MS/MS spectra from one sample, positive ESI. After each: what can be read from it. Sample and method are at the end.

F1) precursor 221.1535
MAJOR (>15%): [161.1323 [C12H17+],221.1523 [C14H21O2+ (precursor)],156.9694,107.0852 [C8H11+],203.1427 [C14H19O+],138.9588,119.0856 [C9H11+],175.1481 [C13H19+],105.0700 [C8H9+],159.1164 [C12H15+],185.1325 [C14H17+],113.9635,93.0699 [C7H9+],133.1012 [C10H13+]]
Result: C14H21O2+; most likely C14H20O2 as [M+H]+. No structure assigned. Retention time: 5.4 min.
Candidates for C14H20O2 [M+H]+, with the chance of each: 10% C=C1CCCC2(C)CC3OC(=O)CC3CC12; 90% something else

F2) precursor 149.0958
MAJOR (>15%): [149.0959 [C10H13O+ (precursor)],93.0697 [C7H9+],121.1010 [C9H13+]]
MINOR (<15%): [105.0696 [C8H9+],107.0853 [C8H11+],81.0698 [C6H9+],121.0284,79.0543 [C6H7+],105.0335 [C7H5O+],91.0538 [C7H7+],110.0833,135.1036,111.9467,126.0523]
Result: Ion formula C10H13O+; adduct and structure open. Retention time: 5.9 min.

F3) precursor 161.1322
MAJOR (>15%): [161.1322 [C12H17+ (precursor)],119.0853 [C9H11+],105.0697 [C8H9+],133.1008 [C10H13+]]
MINOR (<15%): [91.0540 [C7H7+],81.0698 [C6H9+],119.9567,93.0698 [C7H9+],69.0700 [C5H9+],79.0543 [C6H7+],96.9408,120.0892,95.8979,138.0334]
Result: Ion formula C12H17+; adduct and structure open. Retention time: 5.4 min.

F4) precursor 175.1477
MAJOR (>15%): [175.1477 [C13H19+ (precursor)],119.0853 [C9H11+],133.1012 [C10H13+],81.0700 [C6H9+],105.0697 [C8H9+],151.9379,147.1166 [C11H15+],93.0700 [C7H9+]]
MINOR (<15%): [133.9270,95.0854 [C7H11+],92.9000,91.0543 [C7H7+],107.0859 [C8H11+],69.0702 [C5H9+]]
Result: Ion formula C13H19+; adduct and structure open. Retention time: 5.4 min.

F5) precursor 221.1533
MAJOR (>15%): [161.1323 [C12H17+],221.1532 [C14H21O2+ (precursor)],107.0853 [C8H11+],203.1427 [C14H19O+],119.0853 [C9H11+],105.0697 [C8H9+],175.1478 [C13H19+],81.0699 [C6H9+],159.1165 [C12H15+],185.1320 [C14H17+],93.0697 [C7H9+]]
MINOR (<15%): [165.0910 [C10H13O2+],133.1008 [C10H13+],95.0853 [C7H11+]]
Result: C14H21O2+; most likely C14H20O2 as [M+H]+. No structure assigned. Retention time: 5.7 min.

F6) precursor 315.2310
MAJOR (>15%): [315.2309 [C21H31O2+ (precursor)]]
MINOR (<15%): [95.0855 [C7H11+],255.2090,297.2191,119.0856 [C9H11+],149.1327 [C11H17+],147.1166 [C11H15+],173.1315 [C13H17+],175.1486 [C13H19+],248.2529,93.0702 [C7H9+],70.0977,53.0833]
Result: Ion formula C21H31O2+; adduct and structure open. Retention time: 5.9 min.
Candidates for C21H32O3 [M+H-H2O]+, with the chance of each: 10% C=C1CCC2C(CCC3C(C)(C(=O)OC)CCCC23C)C1CC=O; 90% something else

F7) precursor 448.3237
MAJOR (>15%): [75.0264 [C3H7S+],430.3128 [C27H44NOS+],92.0526 [C3H10NS+]]
MINOR (<15%): [448.3217 [C27H46NO2S+ (precursor)],215.1791 [C16H23+],339.2681 [C24H35O+],321.2602 [C21H37S+],201.1638 [C15H21+],431.3180,107.0855 [C8H11+],174.0943 [C8H16NOS+],388.2385,147.1160 [C11H15+],135.1164 [C10H15+]]
Result: Best ion formula, uncertain: C27H46NO2S+. Retention time: 5.6 min.

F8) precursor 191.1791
MAJOR (>15%): [191.1791 [C14H23+ (precursor)],121.1010 [C9H13+],135.1166 [C10H15+],95.0854 [C7H11+],107.0854 [C8H11+],109.1010 [C8H13+],69.0701 [C5H9+],93.0697 [C7H9+]]
MINOR (<15%): [148.1119,149.1326 [C11H17+],146.0597,81.0698 [C6H9+],83.0856 [C6H11+],97.1009 [C7H13+]]
Result: Ion formula C14H23+; adduct and structure open. Retention time: 5.6 min.

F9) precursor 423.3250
MAJOR (>15%): [423.3235 [C29H43O2+ (precursor)],187.1479 [C14H19+],201.1635 [C15H21+],109.1010 [C8H13+],147.1165 [C11H15+],95.0854 [C7H11+],107.0853 [C8H11+],173.1323 [C13H17+],121.1012 [C9H13+],159.1167 [C12H15+],189.1635 [C14H21+],161.1328 [C12H17+],175.1475 [C13H19+],119.0855 [C9H11+]]
Result: Ion formula C29H43O2+; adduct and structure open. Retention time: 5.9 min.

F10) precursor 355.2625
MAJOR (>15%): [309.2567 [C23H33+],355.2628 [C24H35O2+ (precursor)],145.1010 [C11H13+],149.1323 [C11H17+]]
MINOR (<15%): [310.2602,337.2523 [C24H33O+],199.1480 [C15H19+],147.1165 [C11H15+],213.1635 [C16H21+],159.1167 [C12H15+],81.0699 [C6H9+],215.1791 [C16H23+],107.0853 [C8H11+],201.1637 [C15H21+]]
Result: Ion formula C24H35O2+; adduct and structure open. Likely class: Steroids and steroid derivatives. Retention time: 5.4 min.

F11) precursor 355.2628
MAJOR (>15%): [355.2626 [C24H35O2+ (precursor)],145.1012 [C11H13+]]
MINOR (<15%): [159.1167 [C12H15+],107.0851 [C8H11+],337.2527 [C24H33O+],95.0852 [C7H11+],93.0697 [C7H9+],121.1010 [C9H13+],157.1002 [C12H13+],219.9186,173.1339,133.1006 [C10H13+],153.1613,305.2360]
Result: Ion formula C24H35O2+; adduct and structure open. Retention time: 5.6 min.

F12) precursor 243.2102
MAJOR (>15%): [243.2102 [C18H27+ (precursor)],95.0853 [C7H11+],147.1163 [C11H15+]]
MINOR (<15%): [187.1479 [C14H19+],81.0700 [C6H9+],149.1322 [C11H17+],135.1163 [C10H15+],133.1012 [C10H13+],161.1322 [C12H17+],107.0852 [C8H11+],173.1320 [C13H17+],105.0697 [C8H9+],109.1010 [C8H13+],121.1010 [C9H13+]]
Result: Ion formula C18H27+; adduct and structure open. Retention time: 5.3 min.

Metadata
Sample origin: Rattus
Acquired on: Q Exactive
Preparation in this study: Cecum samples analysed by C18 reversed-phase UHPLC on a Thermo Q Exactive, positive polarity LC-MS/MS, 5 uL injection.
Material: cecum
Method: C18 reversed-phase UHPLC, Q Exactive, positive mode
Title: SEED - Rat Cecum
